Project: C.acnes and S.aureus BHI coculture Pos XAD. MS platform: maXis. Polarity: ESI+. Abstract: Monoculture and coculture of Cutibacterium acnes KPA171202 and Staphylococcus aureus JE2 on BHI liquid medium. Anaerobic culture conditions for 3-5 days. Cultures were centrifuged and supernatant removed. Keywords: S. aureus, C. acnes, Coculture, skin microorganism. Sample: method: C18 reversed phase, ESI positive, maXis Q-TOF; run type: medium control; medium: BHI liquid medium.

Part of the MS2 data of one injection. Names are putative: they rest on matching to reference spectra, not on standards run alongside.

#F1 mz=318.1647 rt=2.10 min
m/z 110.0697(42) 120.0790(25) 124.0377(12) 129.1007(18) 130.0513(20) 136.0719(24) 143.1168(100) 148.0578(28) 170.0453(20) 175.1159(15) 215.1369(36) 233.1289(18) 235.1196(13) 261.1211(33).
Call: Ion C13H24N3O6+, likely [M+H]+ of C13H23N3O6; structure open.
Possible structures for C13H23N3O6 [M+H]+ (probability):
- 0.07 Leu-Gly-Glu, CC(C)CC(N)C(=O)NCC(=O)NC(CCC(=O)O)C(=O)O
- 0.04 Gly-Leu-Glu, CC(C)CC(NC(=O)CN)C(=O)NC(CCC(=O)O)C(=O)O
- 0.89 not listed
Peaks:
- 110.0697 = C5H8N3+
- 120.0790 = C8H10N+
- 124.0377 = C6H6NO2+
- 129.1007 = C6H13N2O+
- 130.0513 = C8H6N2+•
- 143.1168 = C7H15N2O+
- 170.0453 = C10H6N2O+•
- 215.1369 = C10H19N2O3+

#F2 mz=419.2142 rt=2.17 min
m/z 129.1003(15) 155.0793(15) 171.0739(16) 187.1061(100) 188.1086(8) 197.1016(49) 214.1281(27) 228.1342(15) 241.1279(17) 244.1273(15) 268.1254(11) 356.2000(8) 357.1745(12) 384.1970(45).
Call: Unknown.

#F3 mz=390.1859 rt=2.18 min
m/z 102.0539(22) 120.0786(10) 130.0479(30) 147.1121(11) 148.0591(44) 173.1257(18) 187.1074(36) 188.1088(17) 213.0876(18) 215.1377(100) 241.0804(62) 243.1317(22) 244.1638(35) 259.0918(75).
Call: Ion C16H28N3O8+, likely [M+H]+ of C16H27N3O8; structure open. Likely class: Polypeptides.
Possible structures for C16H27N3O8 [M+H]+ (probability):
- 0.08 Ile-Glu-Glu, CCC(C)C(N)C(=O)NC(CCC(=O)O)C(=O)NC(CCC(=O)O)C(=O)O
- 0.08 Leu-Glu-Glu, CC(C)CC(N)C(=O)NC(CCC(=O)O)C(=O)NC(CCC(=O)O)C(=O)O
- 0.84 not listed
Peaks:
- 102.0539 = C4H8NO2+
- 130.0479 = C5H8NO3+
- 147.1121 = C6H15N2O2+
- 148.0591 = C5H10NO4+
- 187.1074 = C8H15N2O3+
- 213.0876 = C12H11N3O+•
- 215.1377 = C10H19N2O3+
- 241.0804 = C10H13N2O5+
- 243.1317 = C11H19N2O4+
- 244.1638 = C11H22N3O3+
- 259.0918 = C10H15N2O6+

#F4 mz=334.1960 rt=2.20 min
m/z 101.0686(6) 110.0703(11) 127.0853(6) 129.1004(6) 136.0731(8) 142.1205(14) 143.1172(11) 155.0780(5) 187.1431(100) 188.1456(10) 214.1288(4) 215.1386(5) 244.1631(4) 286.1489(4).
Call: Ion C14H28N3O6+, likely [M+H]+ of C14H27N3O6; structure open. Likely class: Polypeptides.
Possible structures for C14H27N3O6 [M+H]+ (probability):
- 0.10 Leu-Thr-Thr, CC(C)CC(N)C(=O)NC(C(=O)NC(C(=O)O)C(C)O)C(C)O
- 0.04 Ile-Thr-Thr, CCC(C)C(N)C(=O)NC(C(=O)NC(C(=O)O)C(C)O)C(C)O
- 0.04 Thr-Ile-Thr, CCC(C)C(NC(=O)C(N)C(C)O)C(=O)NC(C(=O)O)C(C)O
- 0.82 not listed
Peaks:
- 110.0703 = C5H8N3+
- 127.0853 = C6H11N2O+
- 129.1004 = C6H13N2O+
- 142.1205 = C8H16NO+
- 143.1172 = C7H15N2O+
- 187.1431 = C9H19N2O2+
- 215.1386 = C10H19N2O3+

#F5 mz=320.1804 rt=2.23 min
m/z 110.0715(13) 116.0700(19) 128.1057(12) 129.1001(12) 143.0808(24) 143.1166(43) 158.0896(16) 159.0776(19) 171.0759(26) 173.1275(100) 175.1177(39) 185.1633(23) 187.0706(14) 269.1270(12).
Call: Ion C13H26N3O6+, likely [M+H]+ of C13H25N3O6; structure open.
Peaks:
- 116.0700 = C5H10NO2+
- 128.1057 = C7H14NO+
- 143.0808 = C6H11N2O2+
- 143.1166 = C7H15N2O+
- 159.0776 = C9H9N3+•
- 171.0759 = C7H11N2O3+
- 173.1275 = C8H17N2O2+
- 185.1633 = C10H21N2O+
- 187.0706 = C7H11N2O4+

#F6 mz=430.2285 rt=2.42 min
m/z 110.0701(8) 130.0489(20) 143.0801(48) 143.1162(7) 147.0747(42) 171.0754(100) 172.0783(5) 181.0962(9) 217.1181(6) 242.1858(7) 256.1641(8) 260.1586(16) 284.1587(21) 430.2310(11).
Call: Ion C18H32N5O7+, likely [M+H]+ of C18H31N5O7; structure open.
Peaks:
- 110.0701 = C5H8N3+
- 130.0489 = C5H8NO3+
- 143.0801 = C6H11N2O2+
- 143.1162 = C7H15N2O+
- 147.0747 = C5H11N2O3+
- 171.0754 = C7H11N2O3+
- 181.0962 = C9H13N2O2+
- 256.1641 = C12H22N3O3+
- 260.1586 = C11H22N3O4+
- 284.1587 = C13H22N3O4+
- 430.2310 = precursor

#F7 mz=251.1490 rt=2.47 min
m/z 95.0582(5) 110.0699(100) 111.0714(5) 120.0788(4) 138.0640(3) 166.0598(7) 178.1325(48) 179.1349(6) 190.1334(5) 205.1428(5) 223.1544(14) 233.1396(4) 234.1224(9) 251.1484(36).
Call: The ion is C12H19N4O2+. Likely class: Carboxylic acids and derivatives.
Peaks:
- 110.0699 = C5H8N3+
- 166.0598 = C7H8N3O2+ loss of C5H11N
- 178.1325 = C10H16N3+ loss of C2H3NO2
- 190.1334 = C11H16N3+ loss of CH3NO2
- 205.1428 = C11H17N4+ loss of CH2O2
- 223.1544 = C11H19N4O+ loss of CO
- 234.1224 = C12H16N3O2+ loss of NH3
- 251.1484 = precursor

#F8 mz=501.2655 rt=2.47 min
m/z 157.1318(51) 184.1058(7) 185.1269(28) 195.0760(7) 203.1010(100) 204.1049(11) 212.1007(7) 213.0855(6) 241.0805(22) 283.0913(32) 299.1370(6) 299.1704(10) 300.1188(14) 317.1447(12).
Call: Ion C21H37N6O8+, likely [M+H]+ of C21H36N6O8; structure open. Likely class: Polypeptides.
Possible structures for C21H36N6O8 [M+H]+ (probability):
- 0.07 CC(C)CC(NC(=O)C(C)N)C(=O)NC(CC(N)=O)C(=O)N1CCCC1C(=O)NC(CO)C(=O)O (in silico)
- 0.04 CCC(C)C(NC(=O)C(C)N)C(=O)NC(CC(N)=O)C(=O)N1CCCC1C(=O)NC(CO)C(=O)O (in silico)
- 0.89 not listed
Peaks:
- 157.1318 = C8H17N2O+
- 184.1058 = C8H14N3O2+
- 185.1269 = C9H17N2O2+
- 195.0760 = C9H11N2O3+
- 212.1007 = C9H14N3O3+
- 283.0913 = C12H15N2O6+
- 300.1188 = C14H20O7+•

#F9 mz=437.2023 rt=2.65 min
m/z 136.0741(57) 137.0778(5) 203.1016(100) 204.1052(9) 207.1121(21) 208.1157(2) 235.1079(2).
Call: Ion C20H29N4O7+, likely [M+H]+ of C20H28N4O7; structure open. Likely class: Polypeptides.
Possible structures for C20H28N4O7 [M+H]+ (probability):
- 0.21 CC(N)C(=O)NC(Cc1ccc(O)cc1)C(=O)N1CCCC1C(=O)NC(CO)C(=O)O (in silico)
- 0.79 not listed
Peaks:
- 136.0741 = C8H10NO+
- 203.1016 = C8H15N2O4+
- 207.1121 = C11H15N2O2+

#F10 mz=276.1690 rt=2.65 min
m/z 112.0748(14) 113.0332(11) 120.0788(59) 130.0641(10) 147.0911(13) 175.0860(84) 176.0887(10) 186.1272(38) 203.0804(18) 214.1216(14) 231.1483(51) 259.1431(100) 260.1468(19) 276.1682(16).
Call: The ion is C15H22N3O2+. Likely class: Carboxylic acids and derivatives.
Peaks:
- 112.0748 = C6H10NO+
- 113.0332 = C4H5N2O2+
- 120.0788 = C8H10N+
- 130.0641 = C9H8N+
- 147.0911 = C9H11N2+
- 175.0860 = C10H11N2O+
- 186.1272 = C13H16N+ loss of C2H6N2O2
- 203.0804 = C11H11N2O2+ loss of C4H11N
- 214.1216 = C14H16NO+ loss of CH6N2O
- 231.1483 = C14H19N2O+ loss of CH3NO
- 259.1431 = C15H19N2O2+ loss of NH3
- 276.1682 = precursor

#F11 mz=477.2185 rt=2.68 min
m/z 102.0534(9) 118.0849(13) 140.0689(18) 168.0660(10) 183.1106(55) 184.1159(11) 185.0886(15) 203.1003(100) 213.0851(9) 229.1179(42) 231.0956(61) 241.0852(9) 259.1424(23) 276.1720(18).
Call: Ion C19H33N4O10+, likely [M+H]+ of C19H32N4O10; structure open. Likely class: Polypeptides.
Possible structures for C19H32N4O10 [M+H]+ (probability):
- 0.14 CC(C)C(NC(=O)C(CCC(=O)O)NC(=O)C(CCC(=O)O)NC(=O)C(N)C(C)O)C(=O)O (in silico)
- 0.86 not listed
Peaks:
- 102.0534 = C4H8NO2+
- 118.0849 = C5H12NO2+
- 140.0689 = C7H10NO2+
- 168.0660 = C11H8N2+•
- 183.1106 = C9H15N2O2+
- 203.1003 = C8H15N2O4+
- 213.0851 = C9H13N2O4+
- 229.1179 = C10H17N2O4+
- 231.0956 = C9H15N2O5+
- 241.0852 = C15H13O3+
- 259.1424 = C15H19N2O2+

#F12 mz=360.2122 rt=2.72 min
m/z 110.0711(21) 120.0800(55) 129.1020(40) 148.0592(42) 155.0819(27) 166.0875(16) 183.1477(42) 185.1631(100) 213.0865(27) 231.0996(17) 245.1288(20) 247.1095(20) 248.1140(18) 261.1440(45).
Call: Ion C16H30N3O6+, likely [M+H]+ of C16H29N3O6; structure open.
Possible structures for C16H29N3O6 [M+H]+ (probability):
- 0.07 Val-Ile-Glu, CCC(C)C(NC(=O)C(N)C(C)C)C(=O)NC(CCC(=O)O)C(=O)O
- 0.05 Val-Leu-Glu, CC(C)CC(NC(=O)C(N)C(C)C)C(=O)NC(CCC(=O)O)C(=O)O
- 0.88 not listed
Peaks:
- 110.0711 = C5H8N3+
- 120.0800 = C8H10N+
- 129.1020 = C6H13N2O+
- 148.0592 = C5H10NO4+
- 183.1477 = C10H19N2O+
- 185.1631 = C10H21N2O+
- 213.0865 = C9H13N2O4+
- 231.0996 = C14H15O3+
- 248.1140 = C13H16N2O3+•
- 261.1440 = C11H21N2O5+ loss of C5H9NO

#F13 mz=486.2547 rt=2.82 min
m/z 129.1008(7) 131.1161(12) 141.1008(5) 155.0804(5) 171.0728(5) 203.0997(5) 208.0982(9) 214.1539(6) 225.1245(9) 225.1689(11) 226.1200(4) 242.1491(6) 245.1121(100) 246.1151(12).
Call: Ion C21H36N5O8+, likely [M+H]+ of C21H35N5O8; structure open.
Possible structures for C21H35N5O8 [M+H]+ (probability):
- 0.10 CC(C)CC(N)C(=O)NC(CCC(N)=O)C(=O)N1CCCC1C(=O)NC(CCC(=O)O)C(=O)O (in silico)
- 0.07 CCC(C)C(N)C(=O)NC(CCC(N)=O)C(=O)N1CCCC1C(=O)NC(CCC(=O)O)C(=O)O (in silico)
- 0.83 not listed
Peaks:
- 129.1008 = C6H13N2O+
- 131.1161 = C6H15N2O+
- 141.1008 = C7H13N2O+
- 155.0804 = C7H11N2O2+
- 214.1539 = C10H20N3O2+
- 225.1689 = C11H21N4O+
- 226.1200 = C15H16NO+
- 245.1121 = C10H17N2O5+

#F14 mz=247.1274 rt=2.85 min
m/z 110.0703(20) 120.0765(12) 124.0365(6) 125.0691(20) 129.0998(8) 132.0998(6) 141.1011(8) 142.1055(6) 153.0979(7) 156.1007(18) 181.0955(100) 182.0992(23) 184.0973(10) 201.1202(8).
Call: Ion C10H19N2O5+, likely [M+H]+ of C10H18N2O5; structure open. Likely class: Carboxylic acids and derivatives.
Peaks:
- 125.0691 = C6H9N2O+
- 132.0998 = C6H14NO2+
- 141.1011 = C7H13N2O+
- 156.1007 = C8H14NO2+ loss of C2H5NO3
- 181.0955 = C9H13N2O2+ loss of CH6O3

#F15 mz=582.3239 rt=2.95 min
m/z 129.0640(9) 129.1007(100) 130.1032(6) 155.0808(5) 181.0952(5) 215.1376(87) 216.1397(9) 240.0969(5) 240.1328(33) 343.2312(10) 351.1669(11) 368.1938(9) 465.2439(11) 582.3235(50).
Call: Ion C26H44N7O8+, likely [M+H]+ of C26H43N7O8; structure open. Likely class: Polypeptides.
Possible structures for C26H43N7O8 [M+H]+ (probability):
- 0.17 CC(C)C(NC(=O)C1CCCN1C(=O)C(CCCCN)NC(=O)C(CCC(N)=O)NC(=O)C1CCC(=O)N1)C(=O)O (in silico)
- 0.83 not listed
Peaks:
- 129.0640 = C5H9N2O2+
- 129.1007 = C6H13N2O+
- 155.0808 = C7H11N2O2+
- 181.0952 = C9H13N2O2+
- 215.1376 = C10H19N2O3+
- 240.1328 = C11H18N3O3+
- 343.2312 = C16H31N4O4+
- 351.1669 = C18H25NO6+•
- 582.3235 = precursor

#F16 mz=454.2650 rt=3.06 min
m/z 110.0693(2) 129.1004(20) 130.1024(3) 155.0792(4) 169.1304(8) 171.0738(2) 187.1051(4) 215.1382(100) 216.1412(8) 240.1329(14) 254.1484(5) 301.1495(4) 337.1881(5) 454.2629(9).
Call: Ion C21H36N5O6+, likely [M+H]+ of C21H35N5O6; structure open. Likely class: Polypeptides.
Possible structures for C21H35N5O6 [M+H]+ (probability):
- 0.22 CC(C)C(NC(=O)C1CCCN1C(=O)C(CCCCN)NC(=O)C1CCC(=O)N1)C(=O)O (in silico)
- 0.78 not listed
Peaks:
- 129.1004 = C6H13N2O+
- 215.1382 = C10H19N2O3+
- 240.1329 = C11H18N3O3+
- 254.1484 = C12H20N3O3+
- 454.2629 = precursor

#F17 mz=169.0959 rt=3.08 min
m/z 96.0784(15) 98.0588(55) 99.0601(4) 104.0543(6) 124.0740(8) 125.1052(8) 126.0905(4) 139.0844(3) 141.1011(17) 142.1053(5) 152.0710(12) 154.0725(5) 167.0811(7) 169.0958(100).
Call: Ion C8H13N2O2+, likely [M+H]+ of C8H12N2O2; structure open.
Possible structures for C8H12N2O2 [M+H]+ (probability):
- 0.49 Cyclo(-Ala-Pro), CC1N=C(O)C2CCCN2C1=O
- 0.15 3-methyl-6-propan-2-ylidenepiperazine-2,5-dione, CC(C)=C1NC(=O)C(C)NC1=O
- 0.36 not listed
Peaks:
- 98.0588 = C5H8NO+ loss of C3H5NO
- 124.0740 = C7H10NO+ loss of CH3NO
- 126.0905 = C7H12NO+ loss of HNCO
- 139.0844 = C7H11N2O+ loss of CH2O
- 141.1011 = C7H13N2O+ loss of CO
- 169.0958 = precursor

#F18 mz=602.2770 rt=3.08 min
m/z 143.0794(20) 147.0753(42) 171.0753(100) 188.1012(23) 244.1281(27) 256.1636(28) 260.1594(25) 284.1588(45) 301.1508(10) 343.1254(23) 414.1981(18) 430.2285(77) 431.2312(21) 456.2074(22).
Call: Ion C24H40N7O11+, likely [M+H]+ of C24H39N7O11; structure open. Likely class: Carboxylic acids and derivatives.
Peaks:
- 143.0794 = C6H11N2O2+
- 147.0753 = C5H11N2O3+
- 171.0753 = C7H11N2O3+
- 188.1012 = C7H14N3O3+
- 256.1636 = C12H22N3O3+
- 343.1254 = C15H21NO8+•
- 414.1981 = C22H28N3O5+

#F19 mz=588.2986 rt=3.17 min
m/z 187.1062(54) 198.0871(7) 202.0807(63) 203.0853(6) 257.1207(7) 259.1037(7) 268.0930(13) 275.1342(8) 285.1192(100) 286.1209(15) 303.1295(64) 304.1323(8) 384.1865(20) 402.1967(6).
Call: Ion C24H42N7O10+, likely [M+H]+ of C24H41N7O10; structure open. Likely class: Carboxylic acids and derivatives.
Peaks:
- 187.1062 = C8H15N2O3+

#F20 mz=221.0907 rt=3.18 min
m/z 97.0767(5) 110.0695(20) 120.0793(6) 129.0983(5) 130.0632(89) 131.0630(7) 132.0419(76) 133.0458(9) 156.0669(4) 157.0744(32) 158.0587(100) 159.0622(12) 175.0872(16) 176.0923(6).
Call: Ion C11H13N2O3+, likely [M+H]+ of C11H12N2O3; structure open. Likely class: Indoles and derivatives.
Possible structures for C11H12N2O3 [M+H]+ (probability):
- 0.21 Oxindolylalanine, NC(CC1C(=O)Nc2ccccc21)C(=O)O
- 0.05 2-amino-3-(3-hydroxyindol-3-yl)propanoic acid, NC(CC1(O)C=Nc2ccccc21)C(=O)O
- 0.04 2-(3-amino-2-oxo-3,4-dihydro-1H-quinolin-4-yl)acetic acid, NC1C(=O)Nc2ccccc2C1CC(=O)O
- 0.03 NC1CC2(O)C(O)c3ccccc3N2C1=O (in silico)
- 0.67 not listed
Peaks:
- 120.0793 = C8H10N+
- 130.0632 = C9H8N+ loss of C2H5NO3
- 157.0744 = C10H9N2+ loss of CH2O2 + H2O
- 158.0587 = C10H8NO+ loss of CH5NO2

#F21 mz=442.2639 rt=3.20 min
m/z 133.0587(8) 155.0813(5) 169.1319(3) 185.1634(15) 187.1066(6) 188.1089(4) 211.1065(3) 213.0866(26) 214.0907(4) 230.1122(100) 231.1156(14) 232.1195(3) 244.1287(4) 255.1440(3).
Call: Ion C20H36N5O6+, likely [M+H]+ of C20H35N5O6; structure open.
Possible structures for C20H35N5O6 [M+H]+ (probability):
- 0.10 CCC(C)C(N)C(=O)NC(C(=O)N1CCCC1C(=O)NC(CC(N)=O)C(=O)O)C(C)C (in silico)
- 0.07 CC(C)CC(N)C(=O)NC(C(=O)N1CCCC1C(=O)NC(CC(N)=O)C(=O)O)C(C)C (in silico)
- 0.83 not listed
Peaks:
- 155.0813 = C7H11N2O2+
- 185.1634 = C10H21N2O+
- 187.1066 = C8H15N2O3+
- 213.0866 = C9H13N2O4+
- 230.1122 = C9H16N3O4+

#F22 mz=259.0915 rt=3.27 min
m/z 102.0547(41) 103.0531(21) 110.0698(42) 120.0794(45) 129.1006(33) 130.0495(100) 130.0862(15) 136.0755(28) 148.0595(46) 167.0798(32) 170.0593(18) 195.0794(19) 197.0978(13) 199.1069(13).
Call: The ion is C10H15N2O6+. Likely class: Carboxylic acids and derivatives.
Peaks:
- 102.0547 = C4H8NO2+
- 103.0531 = C8H7+
- 120.0794 = C8H10N+
- 129.1006 = C6H13N2O+
- 130.0495 = C5H8NO3+
- 130.0862 = C6H12NO2+
- 136.0755 = C8H10NO+
- 148.0595 = C5H10NO4+
- 167.0798 = C8H11N2O2+ loss of C2H4O4

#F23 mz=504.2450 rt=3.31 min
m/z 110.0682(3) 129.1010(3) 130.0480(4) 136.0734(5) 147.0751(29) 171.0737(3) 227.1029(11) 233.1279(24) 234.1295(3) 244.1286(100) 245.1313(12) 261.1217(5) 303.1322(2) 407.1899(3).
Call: The ion is C24H34N5O7+. Likely class: Polypeptides.
Peaks:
- 130.0480 = C5H8NO3+
- 147.0751 = C5H11N2O3+
- 227.1029 = C13H13N3O+•
- 233.1279 = C13H17N2O2+
- 261.1217 = C14H17N2O3+

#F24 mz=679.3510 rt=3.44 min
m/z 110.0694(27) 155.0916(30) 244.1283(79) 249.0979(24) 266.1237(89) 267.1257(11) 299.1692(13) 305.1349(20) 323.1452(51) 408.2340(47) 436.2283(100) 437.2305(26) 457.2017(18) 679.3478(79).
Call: Ion C29H47N10O9+, likely [M+H]+ of C29H46N10O9; structure open. Likely class: Polypeptides.
Possible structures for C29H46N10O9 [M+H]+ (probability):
- 0.46 CC(C)CC(NC(=O)CNC(=O)C(CCC(N)=O)NC(=O)C(N)Cc1cnc[nH]1)C(=O)N1CCCC1C(=O)NC(CCC(N)=O)C(=O)O
- 0.05 CCC(C)C(NC(=O)CNC(=O)C(CCC(N)=O)NC(=O)C(N)Cc1cnc[nH]1)C(=O)N1CCCC1C(=O)NC(CCC(N)=O)C(=O)O (in silico)
- 0.49 not listed
Peaks:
- 110.0694 = C5H8N3+
- 155.0916 = C6H11N4O+
- 266.1237 = C11H16N5O3+
- 679.3478 = precursor

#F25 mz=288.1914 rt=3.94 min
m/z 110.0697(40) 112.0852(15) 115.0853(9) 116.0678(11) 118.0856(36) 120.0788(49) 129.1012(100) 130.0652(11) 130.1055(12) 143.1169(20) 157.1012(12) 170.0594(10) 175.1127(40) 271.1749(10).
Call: Ion C13H26N3O4+, likely [M+H]+ of C13H25N3O4; structure open.
Peaks:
- 110.0697 = C5H8N3+
- 112.0852 = C5H10N3+
- 115.0853 = C5H11N2O+
- 118.0856 = C5H12NO2+
- 120.0788 = C8H10N+
- 129.1012 = C6H13N2O+
- 143.1169 = C7H15N2O+

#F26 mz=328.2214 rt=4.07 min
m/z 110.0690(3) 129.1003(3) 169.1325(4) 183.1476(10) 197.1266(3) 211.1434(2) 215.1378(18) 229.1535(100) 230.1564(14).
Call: Ion C16H30N3O4+, likely [M+H]+ of C16H29N3O4; structure open. Likely class: Carboxylic acids and derivatives.
Possible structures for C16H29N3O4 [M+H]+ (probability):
- 0.50 Diprotin B, CC(C)CC(NC(=O)C1CCCN1C(=O)C(N)C(C)C)C(=O)O
- 0.31 CCC(C)C(NC(=O)C1CCCN1C(=O)C(N)C(C)C)C(=O)O
- 0.19 not listed
Peaks:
- 183.1476 = C10H19N2O+
- 215.1378 = C10H19N2O3+
- 229.1535 = C11H21N2O3+ loss of C5H9NO

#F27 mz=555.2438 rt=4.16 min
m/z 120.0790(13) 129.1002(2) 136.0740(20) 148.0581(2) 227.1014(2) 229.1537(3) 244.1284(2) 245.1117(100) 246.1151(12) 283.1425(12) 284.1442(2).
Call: The ion is C28H35N4O8+. Likely class: Polypeptides.
Peaks:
- 120.0790 = C8H10N+
- 136.0740 = C8H10NO+
- 245.1117 = C10H17N2O5+
- 283.1425 = C17H19N2O2+

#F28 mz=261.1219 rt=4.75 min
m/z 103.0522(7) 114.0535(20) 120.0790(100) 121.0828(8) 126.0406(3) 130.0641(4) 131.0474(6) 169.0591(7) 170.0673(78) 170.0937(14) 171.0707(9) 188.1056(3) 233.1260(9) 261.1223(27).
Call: [M+H]+ of C14H16N2O3. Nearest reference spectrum cyclo(Phe-4-Hyp), O=C1NC(Cc2ccccc2)C(=O)N2CC(O)CC12; the fit is partial, so an isomer is as likely. (Carboxylic acids and derivatives).
Peaks:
- 114.0535 = C5H8NO2+
- 120.0790 = C8H10N+
- 131.0474 = C9H7O+
- 170.0673 = C7H10N2O3+•
- 233.1260 = C13H17N2O2+ loss of CO
- 261.1223 = precursor

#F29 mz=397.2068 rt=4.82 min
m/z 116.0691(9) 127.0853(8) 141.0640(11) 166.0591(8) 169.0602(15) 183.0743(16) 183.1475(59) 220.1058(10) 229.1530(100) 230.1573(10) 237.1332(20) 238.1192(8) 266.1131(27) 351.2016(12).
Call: Ion C18H29N4O6+, likely [M+H]+ of C18H28N4O6; structure open. Likely class: Polypeptides.
Possible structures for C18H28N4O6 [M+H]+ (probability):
- 0.12 CCC(C)C(NC(=O)C1CCCN1C(=O)CNC(=O)C1CCC(=O)N1)C(=O)O (in silico)
- 0.06 CC(C)CC(NC(=O)C1CCCN1C(=O)CNC(=O)C1CCC(=O)N1)C(=O)O (in silico)
- 0.82 not listed
Peaks:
- 116.0691 = C5H10NO2+
- 127.0853 = C6H11N2O+
- 141.0640 = C6H9N2O2+
- 166.0591 = C7H8N3O2+
- 169.0602 = C7H9N2O3+
- 183.0743 = C8H11N2O3+
- 183.1475 = C10H19N2O+
- 220.1058 = C11H14N3O2+
- 229.1530 = C11H21N2O3+
- 237.1332 = C11H17N4O2+
- 238.1192 = C16H16NO+
- 351.2016 = C17H27N4O4+ loss of CH2O2

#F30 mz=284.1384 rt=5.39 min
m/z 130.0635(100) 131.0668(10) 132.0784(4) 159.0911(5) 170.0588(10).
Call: C16H17N3O2, seen as [M+H]+. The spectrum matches cyclo(L-Trp-L-Pro), O=C1NC(Cc2c[nH]c3ccccc23)C(=O)N2CCCC12 (MSI level 2). Class: Organic acids and derivatives / Carboxylic acids and derivatives.
Peaks:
- 130.0635 = C9H8N+ indolylmethyl (quinolinium)
- 159.0911 = C10H11N2+ tryptophan immonium
- 170.0588 = C11H8NO+
